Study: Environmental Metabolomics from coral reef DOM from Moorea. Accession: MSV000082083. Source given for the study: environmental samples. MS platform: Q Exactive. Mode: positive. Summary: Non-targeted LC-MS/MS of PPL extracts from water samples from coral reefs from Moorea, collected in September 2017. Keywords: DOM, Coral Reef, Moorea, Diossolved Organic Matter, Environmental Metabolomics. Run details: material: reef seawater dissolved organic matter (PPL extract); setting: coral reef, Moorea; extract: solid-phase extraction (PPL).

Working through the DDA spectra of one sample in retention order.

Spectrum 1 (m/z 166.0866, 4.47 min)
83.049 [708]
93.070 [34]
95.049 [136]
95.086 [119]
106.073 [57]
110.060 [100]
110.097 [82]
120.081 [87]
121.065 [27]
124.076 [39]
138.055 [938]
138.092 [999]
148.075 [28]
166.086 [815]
The ion is C9H12NO2+. Confidence 0.98.
Peaks:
  166.086 C9H12NO2+ (precursor)
  138.092 C8H12NO+ loss of CO
  138.055 C7H8NO2+ loss of C2H4
  120.081 C8H10N+ loss of CH2O2
  110.097 C7H12N+ loss of C2O2
  110.060 C6H8NO+ loss of C3H4O
  95.086 C7H11+ loss of C2HNO2
  95.049 C6H7O+ loss of C3H5NO
  83.049 C5H7O+ loss of C4H5NO

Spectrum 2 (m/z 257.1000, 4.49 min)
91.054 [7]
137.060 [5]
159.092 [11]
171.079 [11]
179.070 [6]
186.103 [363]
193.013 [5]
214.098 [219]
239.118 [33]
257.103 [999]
Not annotated.

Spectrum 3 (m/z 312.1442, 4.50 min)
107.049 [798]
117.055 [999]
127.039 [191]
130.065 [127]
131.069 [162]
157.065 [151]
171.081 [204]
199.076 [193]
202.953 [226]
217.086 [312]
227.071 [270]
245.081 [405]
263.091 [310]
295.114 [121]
The ion is C15H22NO6+. Confidence 0.99.
Peaks:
  263.091 C14H15O5+ loss of CH7NO
  245.081 C14H13O4+ loss of CH9NO2
  227.071 C14H11O3+ loss of CH11NO3
  217.086 C13H13O3+ loss of C2H9NO3
  199.076 C13H11O2+ loss of C2H11NO4
  171.081 C12H11O+ loss of C3H11NO5
  157.065 C11H9O+ loss of C4H13NO5
  127.039 C6H7O3+ loss of C9H15NO3
  117.055 C5H9O3+ loss of C10H13NO3
  107.049 C7H7O+

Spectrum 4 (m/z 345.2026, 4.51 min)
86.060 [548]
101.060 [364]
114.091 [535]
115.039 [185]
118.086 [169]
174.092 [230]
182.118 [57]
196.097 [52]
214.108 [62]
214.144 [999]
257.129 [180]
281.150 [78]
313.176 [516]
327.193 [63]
The ion is C16H29N2O6+. Confidence 0.99.
Peaks:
  313.176 C15H25N2O5+ loss of CH4O
  281.150 C14H21N2O4+ loss of C2H8O2
  257.129 C15H17N2O2+ loss of CH12O4
  214.144 C11H20NO3+ loss of C5H9NO3
  214.108 C10H16NO4+ loss of C6H13NO2
  196.097 C10H14NO3+ loss of C6H15NO3
  182.118 C10H16NO2+ loss of C6H13NO4
  174.092 C11H12NO+ loss of C5H17NO5
  118.086 C5H12NO2+
  115.039 C5H7O3+
  114.091 C6H12NO+
  101.060 C5H9O2+
  86.060 C4H8NO+

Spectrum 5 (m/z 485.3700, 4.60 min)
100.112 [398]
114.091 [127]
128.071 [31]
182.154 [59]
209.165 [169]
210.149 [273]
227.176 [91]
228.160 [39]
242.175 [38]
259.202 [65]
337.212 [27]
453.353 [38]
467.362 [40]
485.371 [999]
Ion C25H49N4O5+, likely [M+H]+ of C25H48N4O5; structure open. Confidence 0.98.
Peaks:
  485.371 C25H49N4O5+ (precursor)
  259.202 C13H27N2O3+
  242.175 C13H24NO3+
  228.160 C12H22NO3+
  227.176 C12H23N2O2+
  210.149 C12H20NO2+
  209.165 C12H21N2O+
  182.154 C11H20NO+
  128.071 C6H10NO2+
  114.091 C6H12NO+
  100.112 C6H14N+

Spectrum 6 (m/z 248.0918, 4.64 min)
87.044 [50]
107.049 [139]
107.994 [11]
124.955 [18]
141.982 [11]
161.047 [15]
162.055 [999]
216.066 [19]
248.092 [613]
Ion formula probably C13H14NO4+. Confidence 0.69.
Peaks:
  248.092 C13H14NO4+ (precursor)
  162.055 C9H8NO2+ loss of C4H6O2
  107.049 C7H7O+ loss of C6H7NO3
  87.044 C4H7O2+ loss of C9H7NO2

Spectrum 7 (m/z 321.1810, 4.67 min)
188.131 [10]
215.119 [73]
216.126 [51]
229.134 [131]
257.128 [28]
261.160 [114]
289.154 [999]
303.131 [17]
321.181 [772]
Ion formula probably C17H25N2O4+. Confidence 0.74.
Peaks:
  321.181 C17H25N2O4+ (precursor)
  289.154 C16H21N2O3+ loss of CH4O
  261.160 C15H21N2O2+ loss of C2H4O2
  229.134 C14H17N2O+ loss of C3H8O3
  215.119 C13H15N2O+ loss of C4H10O3

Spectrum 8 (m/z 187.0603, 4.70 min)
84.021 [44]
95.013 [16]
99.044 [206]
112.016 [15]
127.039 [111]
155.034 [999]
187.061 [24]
Ion C8H11O5+, likely [M+H]+ of C8H10O5; structure open. Confidence 0.91.
Peaks:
  187.061 C8H11O5+ (precursor)
  155.034 C7H7O4+ loss of CH4O
  127.039 C6H7O3+ loss of C2H4O2
  99.044 C5H7O2+ loss of C3H4O3
Candidates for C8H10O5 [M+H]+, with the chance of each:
  5,6-dimethoxybenzene-1,2,4-triol, COc1c(O)cc(O)c(O)c1OC 8%
  3,6-dimethoxybenzene-1,2,4-triol, COc1cc(O)c(OC)c(O)c1O (in silico) 7%
  2,4-dimethoxybenzene-1,3,5-triol, COc1c(O)cc(O)c(OC)c1O 4%
  4R-Talactone B, COC(=O)CC1=C(O)C(=O)OC1C 4%
  other 77%

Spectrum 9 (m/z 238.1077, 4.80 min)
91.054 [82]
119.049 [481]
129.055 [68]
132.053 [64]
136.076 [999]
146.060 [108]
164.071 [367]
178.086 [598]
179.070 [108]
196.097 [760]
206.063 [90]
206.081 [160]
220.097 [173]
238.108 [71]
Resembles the [M+H]+ spectrum of a known compound (CCOC(=O)C(Cc1ccc(O)cc1)NC(C)=O, m/z 252.1230); the precursor differs by -CH2. Formula C12H15NO4, [M+H]+. The scaffold is a hypothesis.
Peaks:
  238.108 C12H16NO4+ (precursor)
  206.081 C11H12NO3+ loss of CH4O
  196.097 C10H14NO3+ loss of C2H2O
  179.070 C10H11O3+ loss of C2H5NO
  178.086 C10H12NO2+ loss of C2H4O2
  164.071 C9H10NO2+ loss of C3H6O2
  136.076 C8H10NO+ loss of C4H6O3
  119.049 C8H7O+ loss of C4H9NO3
  91.054 C7H7+ loss of C5H9NO4

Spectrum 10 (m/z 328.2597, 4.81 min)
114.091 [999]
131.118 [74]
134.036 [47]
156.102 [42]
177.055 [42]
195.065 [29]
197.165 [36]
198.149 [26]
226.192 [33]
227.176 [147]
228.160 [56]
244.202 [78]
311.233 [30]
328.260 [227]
Ion C17H34N3O3+, likely [M+H]+ of C17H33N3O3; structure open. Confidence 0.92.
Peaks:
  328.260 C17H34N3O3+ (precursor)
  244.202 C12H26N3O2+ loss of C5H8O
  228.160 C12H22NO3+ loss of C5H12N2
  227.176 C12H23N2O2+ loss of C5H11NO
  177.055 C10H9O3+ loss of C7H25N3
  156.102 C8H14NO2+ loss of C9H20N2O
  131.118 C6H15N2O+ loss of C11H19NO2
  114.091 C6H12NO+
Candidates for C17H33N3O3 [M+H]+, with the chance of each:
  CCCCC(=O)NCCCCCC(=O)NCCCCCC(N)=O (in silico) 15%
  other 85%

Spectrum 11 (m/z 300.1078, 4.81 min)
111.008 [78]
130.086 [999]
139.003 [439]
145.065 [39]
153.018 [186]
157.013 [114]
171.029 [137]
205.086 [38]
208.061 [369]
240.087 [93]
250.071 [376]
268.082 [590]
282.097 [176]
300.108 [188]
Ion C13H18NO7+, likely [M+H]+ of C13H17NO7; structure open. Confidence 0.86.
Peaks:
  300.108 C13H18NO7+ (precursor)
  282.097 C13H16NO6+ loss of H2O
  268.082 C12H14NO6+ loss of CH4O
  250.071 C12H12NO5+ loss of CH6O2
  240.087 C11H14NO5+ loss of C2H4O2
  208.061 C10H10NO4+ loss of C3H8O3
  171.029 C7H7O5+ loss of C6H11NO2
  157.013 C6H5O5+ loss of C7H13NO2
  153.018 C7H5O4+ loss of C6H13NO3
  130.086 C6H12NO2+ loss of C7H6O5
  111.008 C5H3O3+ loss of C8H15NO4

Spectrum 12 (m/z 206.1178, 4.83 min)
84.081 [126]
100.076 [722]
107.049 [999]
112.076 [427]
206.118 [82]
Ion C12H16NO2+, likely [M+H]+ of C12H15NO2; structure open. Confidence 0.91.
Peaks:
  206.118 C12H16NO2+ (precursor)
  112.076 C6H10NO+ loss of C6H6O
  107.049 C7H7O+ loss of C5H9NO
  100.076 C5H10NO+ loss of C7H6O
  84.081 C5H10N+ loss of C7H6O2

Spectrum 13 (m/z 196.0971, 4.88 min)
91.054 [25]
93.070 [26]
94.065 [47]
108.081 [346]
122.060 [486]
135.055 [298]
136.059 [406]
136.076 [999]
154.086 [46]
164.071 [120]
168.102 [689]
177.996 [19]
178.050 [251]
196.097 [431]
The ion is C10H14NO3+. Confidence 0.99.
Peaks:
  196.097 C10H14NO3+ (precursor)
  168.102 C9H14NO2+ loss of CO
  164.071 C9H10NO2+ loss of CH4O
  154.086 C8H12NO2+ loss of C2H2O
  136.076 C8H10NO+ loss of C2H4O2
  122.060 C7H8NO+ loss of C3H6O2
  108.081 C7H10N+ loss of C3H4O3
  94.065 C6H8N+ loss of C4H6O3

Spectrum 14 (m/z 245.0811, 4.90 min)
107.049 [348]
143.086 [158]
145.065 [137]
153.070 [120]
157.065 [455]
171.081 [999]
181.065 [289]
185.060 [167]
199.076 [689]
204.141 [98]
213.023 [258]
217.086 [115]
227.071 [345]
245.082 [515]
The ion is C14H13O4+. Confidence 1.00.
Peaks:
  245.082 C14H13O4+ (precursor)
  227.071 C14H11O3+ loss of H2O
  217.086 C13H13O3+ loss of CO
  199.076 C13H11O2+ loss of CH2O2
  185.060 C12H9O2+ loss of C2H4O2
  181.065 C13H9O+ loss of CH2O2 + H2O
  171.081 C12H11O+ loss of C2H2O3
  157.065 C11H9O+ loss of C3H4O3
  153.070 C12H9+ loss of C2H4O4
  145.065 C10H9O+ loss of C4H4O3
  143.086 C11H11+ loss of C3H2O4
  107.049 C7H7O+ loss of C7H6O3

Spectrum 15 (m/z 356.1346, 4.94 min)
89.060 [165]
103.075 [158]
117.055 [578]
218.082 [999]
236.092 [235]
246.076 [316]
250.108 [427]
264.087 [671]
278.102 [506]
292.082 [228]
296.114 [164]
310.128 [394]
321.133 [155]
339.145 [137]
The ion is C16H22NO8+. Confidence 0.97.
Peaks:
  310.128 C15H20NO6+ loss of CH2O2
  296.114 C14H18NO6+ loss of C2H4O2
  292.082 C14H14NO6+ loss of C2H8O2
  278.102 C14H16NO5+ loss of C2H6O3
  264.087 C13H14NO5+ loss of C3H8O3
  250.108 C13H16NO4+ loss of C3H6O4
  246.076 C13H12NO4+ loss of C3H10O4
  236.092 C12H14NO4+ loss of C4H8O4
  218.082 C12H12NO3+ loss of C4H10O5
  117.055 C5H9O3+
  103.075 C5H11O2+
  89.060 C4H9O2+

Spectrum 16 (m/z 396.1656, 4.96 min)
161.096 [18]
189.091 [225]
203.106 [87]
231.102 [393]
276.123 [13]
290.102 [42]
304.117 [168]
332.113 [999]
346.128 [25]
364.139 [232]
The ion is C19H26NO8+. Confidence 0.97.
Peaks:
  364.139 C18H22NO7+ loss of CH4O
  332.113 C17H18NO6+ loss of C2H8O2
  304.117 C16H18NO5+ loss of C3H8O3
  290.102 C15H16NO5+ loss of C4H10O3
  231.102 C14H15O3+ loss of C5H11NO5
  203.106 C13H15O2+ loss of C6H11NO6
  189.091 C12H13O2+

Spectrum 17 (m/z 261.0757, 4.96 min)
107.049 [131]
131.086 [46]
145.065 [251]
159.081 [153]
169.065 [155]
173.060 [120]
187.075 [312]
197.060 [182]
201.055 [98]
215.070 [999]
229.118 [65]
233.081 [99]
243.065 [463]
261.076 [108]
The ion is C14H13O5+. Confidence 1.00.
Peaks:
  261.076 C14H13O5+ (precursor)
  243.065 C14H11O4+ loss of H2O
  233.081 C13H13O4+ loss of CO
  215.070 C13H11O3+ loss of CH2O2
  201.055 C12H9O3+ loss of C2H4O2
  197.060 C13H9O2+ loss of CH2O2 + H2O
  187.075 C12H11O2+ loss of C2H2O3
  173.060 C11H9O2+ loss of C3H4O3
  169.065 C12H9O+ loss of C2H4O4
  159.081 C11H11O+ loss of C3H2O4
  145.065 C10H9O+ loss of C4H4O4
  131.086 C10H11+ loss of C4H2O5
  107.049 C7H7O+ loss of C7H6O4

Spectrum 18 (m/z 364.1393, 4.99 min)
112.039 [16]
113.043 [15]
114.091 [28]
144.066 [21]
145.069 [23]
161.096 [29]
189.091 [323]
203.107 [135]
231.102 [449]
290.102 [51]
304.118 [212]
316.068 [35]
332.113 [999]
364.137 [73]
The ion is C18H22NO7+. Confidence 0.98. May be an in-source fragment of 16.
Peaks:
  364.137 C18H22NO7+ (precursor)
  332.113 C17H18NO6+ loss of CH4O
  304.118 C16H18NO5+ loss of C2H4O2
  290.102 C15H16NO5+ loss of C3H6O2
  231.102 C14H15O3+ loss of C4H7NO4
  203.107 C13H15O2+ loss of C5H7NO5
  189.091 C12H13O2+ loss of C6H9NO5

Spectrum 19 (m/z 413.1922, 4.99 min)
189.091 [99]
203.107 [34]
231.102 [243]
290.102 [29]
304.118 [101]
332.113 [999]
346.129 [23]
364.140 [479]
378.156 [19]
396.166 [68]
The ion is C19H29N2O8+. Confidence 0.96.
Peaks:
  396.166 C19H26NO8+ loss of NH3
  364.140 C18H22NO7+ loss of CH7NO
  332.113 C17H18NO6+ loss of C2H11NO2
  304.118 C16H18NO5+ loss of C3H11NO3
  231.102 C14H15O3+ loss of C5H14N2O5
  189.091 C12H13O2+

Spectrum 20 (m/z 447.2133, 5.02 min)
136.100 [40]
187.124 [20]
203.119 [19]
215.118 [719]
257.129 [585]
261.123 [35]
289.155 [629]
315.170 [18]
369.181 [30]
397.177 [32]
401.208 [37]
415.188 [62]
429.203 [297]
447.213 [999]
Ion C23H31N2O7+, likely [M+H]+ of C23H30N2O7; structure open. Confidence 0.89.
Peaks:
  447.213 C23H31N2O7+ (precursor)
  429.203 C23H29N2O6+ loss of H2O
  415.188 C22H27N2O6+ loss of CH4O
  401.208 C22H29N2O5+ loss of CH2O2
  397.177 C22H25N2O5+ loss of CH6O2
  369.181 C21H25N2O4+ loss of C2H6O3
  289.155 C16H21N2O3+ loss of C7H10O4
  261.123 C14H17N2O3+ loss of C9H14O4
  257.129 C15H17N2O2+ loss of C8H14O5
  215.118 C13H15N2O+

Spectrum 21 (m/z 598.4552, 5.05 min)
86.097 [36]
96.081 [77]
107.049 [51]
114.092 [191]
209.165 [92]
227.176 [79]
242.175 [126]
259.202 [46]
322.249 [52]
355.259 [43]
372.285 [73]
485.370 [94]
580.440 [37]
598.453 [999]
Ion C31H60N5O6+, likely [M+H]+ of C31H59N5O6; structure open. Confidence 0.97.
Peaks:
  598.453 C31H60N5O6+ (precursor)
  485.370 C25H49N4O5+ loss of C6H11NO
  372.285 C19H38N3O4+
  355.259 C19H35N2O4+
  322.249 C18H32N3O2+
  259.202 C13H27N2O3+
  242.175 C13H24NO3+
  227.176 C12H23N2O2+
  209.165 C12H21N2O+
  114.092 C6H12NO+
  107.049 C7H7O+
  96.081 C6H10N+
  86.097 C5H12N+
Candidates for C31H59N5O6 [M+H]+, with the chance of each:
  COC(=O)CCCCCNC(=O)CCCCCNC(=O)CCCCCNC(=O)CCCCCNC(=O)CCCCCN (in silico) 18%
  other 82%

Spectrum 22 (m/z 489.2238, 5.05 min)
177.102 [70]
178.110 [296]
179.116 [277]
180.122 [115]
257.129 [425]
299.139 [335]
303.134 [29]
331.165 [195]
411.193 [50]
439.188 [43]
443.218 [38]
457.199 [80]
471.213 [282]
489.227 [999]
Unknown.

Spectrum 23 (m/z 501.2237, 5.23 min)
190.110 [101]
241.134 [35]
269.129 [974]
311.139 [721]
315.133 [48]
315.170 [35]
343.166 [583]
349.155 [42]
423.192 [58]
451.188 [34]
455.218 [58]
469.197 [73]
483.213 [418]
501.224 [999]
Ion C26H33N2O8+, likely [M+H]+ of C26H32N2O8; structure open. Confidence 0.73.
Peaks:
  501.224 C26H33N2O8+ (precursor)
  483.213 C26H31N2O7+ loss of H2O
  469.197 C25H29N2O7+ loss of CH4O
  455.218 C25H31N2O6+ loss of CH2O2
  423.192 C24H27N2O5+ loss of C2H6O3
  349.155 C21H21N2O3+ loss of C5H12O5
  343.166 C19H23N2O4+ loss of C7H10O4
  315.133 C17H19N2O4+ loss of C9H14O4
  311.139 C18H19N2O3+ loss of C8H14O5
  269.129 C16H17N2O2+
  190.110 C11H14N2O+•

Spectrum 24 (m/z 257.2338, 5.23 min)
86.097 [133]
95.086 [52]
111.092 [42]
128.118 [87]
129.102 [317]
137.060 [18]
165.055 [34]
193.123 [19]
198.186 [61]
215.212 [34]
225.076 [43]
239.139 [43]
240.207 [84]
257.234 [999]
Ion C13H29N4O+, likely [M+H]+ of C13H28N4O; structure open. Confidence 0.79.
Peaks:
  257.234 C13H29N4O+ (precursor)
  240.207 C13H26N3O+ loss of NH3
  215.212 C12H27N2O+ loss of CH2N2
  198.186 C12H24NO+ loss of CH5N3
  129.102 C6H13N2O+ loss of C7H16N2
  128.118 C6H14N3+ loss of C7H15NO
  111.092 C6H11N2+ loss of C7H18N2O
  95.086 C7H11+ loss of C6H18N4O
  86.097 C5H12N+ loss of C8H17N3O
Candidates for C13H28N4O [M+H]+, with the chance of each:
  CCCCCCCC(=O)NCCCCNC(=N)N (in silico) 11%
  other 89%

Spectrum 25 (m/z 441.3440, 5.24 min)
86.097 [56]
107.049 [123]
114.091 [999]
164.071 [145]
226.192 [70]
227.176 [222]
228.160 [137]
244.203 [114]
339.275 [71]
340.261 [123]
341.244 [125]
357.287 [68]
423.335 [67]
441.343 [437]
Ion C23H45N4O4+, likely [M+H]+ of C23H44N4O4; structure open. Confidence 0.84.
Peaks:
  441.343 C23H45N4O4+ (precursor)
  357.287 C18H37N4O3+ loss of C5H8O
  341.244 C18H33N2O4+ loss of C5H12N2
  339.275 C18H35N4O2+ loss of C5H10O2
  244.203 C12H26N3O2+ loss of C11H19NO2
  228.160 C12H22NO3+
  227.176 C12H23N2O2+
  226.192 C12H24N3O+
  164.071 C9H10NO2+
  114.091 C6H12NO+
  107.049 C7H7O+
  86.097 C5H12N+

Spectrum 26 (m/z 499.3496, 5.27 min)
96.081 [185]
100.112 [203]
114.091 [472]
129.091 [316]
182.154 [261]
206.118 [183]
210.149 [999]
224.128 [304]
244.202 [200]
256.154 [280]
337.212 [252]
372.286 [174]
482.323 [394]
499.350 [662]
Ion C25H47N4O6+, likely [M+H]+ of C25H46N4O6; structure open. Confidence 1.00.
Peaks:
  499.350 C25H47N4O6+ (precursor)
  482.323 C25H44N3O6+ loss of NH3
  372.286 C19H38N3O4+ loss of C6H9NO2
  337.212 C18H29N2O4+ loss of C7H18N2O2
  256.154 C13H22NO4+
  244.202 C12H26N3O2+
  224.128 C12H18NO3+
  210.149 C12H20NO2+
  206.118 C12H16NO2+
  182.154 C11H20NO+
  129.091 C7H13O2+
  114.091 C6H12NO+
  100.112 C6H14N+
  96.081 C6H10N+

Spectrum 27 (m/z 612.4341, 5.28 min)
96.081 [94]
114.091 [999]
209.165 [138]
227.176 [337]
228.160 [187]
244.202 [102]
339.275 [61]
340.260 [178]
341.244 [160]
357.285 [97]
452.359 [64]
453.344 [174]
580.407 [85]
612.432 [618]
Ion C31H58N5O7+, likely [M+H]+ of C31H57N5O7; structure open. Confidence 0.97.
Peaks:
  612.432 C31H58N5O7+ (precursor)
  580.407 C30H54N5O6+ loss of CH4O
  453.344 C24H45N4O4+ loss of C7H13NO3
  341.244 C18H33N2O4+
  340.260 C18H34N3O3+
  339.275 C18H35N4O2+
  244.202 C12H26N3O2+
  228.160 C12H22NO3+
  227.176 C12H23N2O2+
  209.165 C12H21N2O+
  114.091 C6H12NO+
  96.081 C6H10N+
Candidates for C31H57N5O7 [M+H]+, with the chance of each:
  COC(=O)CCCCC(=O)NCCCCCC(=O)NCCCCCC(=O)NCCCCCC(=O)NCCCCCC(N)=O (in silico) 10%
  other 90%

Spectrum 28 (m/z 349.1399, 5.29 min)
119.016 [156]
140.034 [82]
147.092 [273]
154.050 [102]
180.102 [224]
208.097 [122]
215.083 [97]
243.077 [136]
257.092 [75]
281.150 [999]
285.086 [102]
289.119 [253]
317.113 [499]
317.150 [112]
Ion C17H21N2O6+, likely [M+H]+ of C17H20N2O6; structure open. Confidence 0.86.
Peaks:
  317.113 C16H17N2O5+ loss of CH4O
  289.119 C15H17N2O4+ loss of C2H4O2
  285.086 C15H13N2O4+ loss of C2H8O2
  257.092 C14H13N2O3+ loss of C3H8O3
  243.077 C13H11N2O3+ loss of C4H10O3
  208.097 C11H14NO3+ loss of C6H7NO3
  180.102 C10H14NO2+ loss of C7H7NO4
  154.050 C7H8NO3+ loss of C10H13NO3
  147.092 C9H11N2+
  140.034 C6H6NO3+

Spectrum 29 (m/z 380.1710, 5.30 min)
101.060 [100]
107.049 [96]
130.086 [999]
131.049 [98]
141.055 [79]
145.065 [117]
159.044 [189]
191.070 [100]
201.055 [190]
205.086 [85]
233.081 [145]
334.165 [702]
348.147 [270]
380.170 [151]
The ion is C19H26NO7+. Class: Carboxylic acids and derivatives. Confidence 0.98.
Peaks:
  380.170 C19H26NO7+ (precursor)
  334.165 C18H24NO5+ loss of CH2O2
  233.081 C13H13O4+ loss of C6H13NO3
  205.086 C12H13O3+ loss of C7H13NO4
  201.055 C12H9O3+ loss of C7H17NO4
  191.070 C11H11O3+ loss of C8H15NO4
  159.044 C10H7O2+
  145.065 C10H9O+
  141.055 C7H9O3+
  131.049 C9H7O+
  130.086 C6H12NO2+
  107.049 C7H7O+
  101.060 C5H9O2+

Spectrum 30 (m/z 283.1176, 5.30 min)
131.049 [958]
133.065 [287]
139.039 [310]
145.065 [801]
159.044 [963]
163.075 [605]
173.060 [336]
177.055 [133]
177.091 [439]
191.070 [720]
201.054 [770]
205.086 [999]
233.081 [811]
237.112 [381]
Ion C14H19O6+, likely [M+H]+ of C14H18O6; structure open. Confidence 0.91.
Peaks:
  237.112 C13H17O4+ loss of CH2O2
  233.081 C13H13O4+ loss of CH6O2
  205.086 C12H13O3+ loss of C2H6O3
  201.054 C12H9O3+ loss of C2H10O3
  191.070 C11H11O3+ loss of C3H8O3
  177.091 C11H13O2+ loss of C3H6O4
  177.055 C10H9O3+ loss of C4H10O3
  173.060 C11H9O2+ loss of C3H10O4
  163.075 C10H11O2+ loss of C4H8O4
  145.065 C10H9O+ loss of C4H10O5
  139.039 C7H7O3+ loss of C7H12O3
  133.065 C9H9O+ loss of C5H10O5
  131.049 C9H7O+ loss of C5H12O5
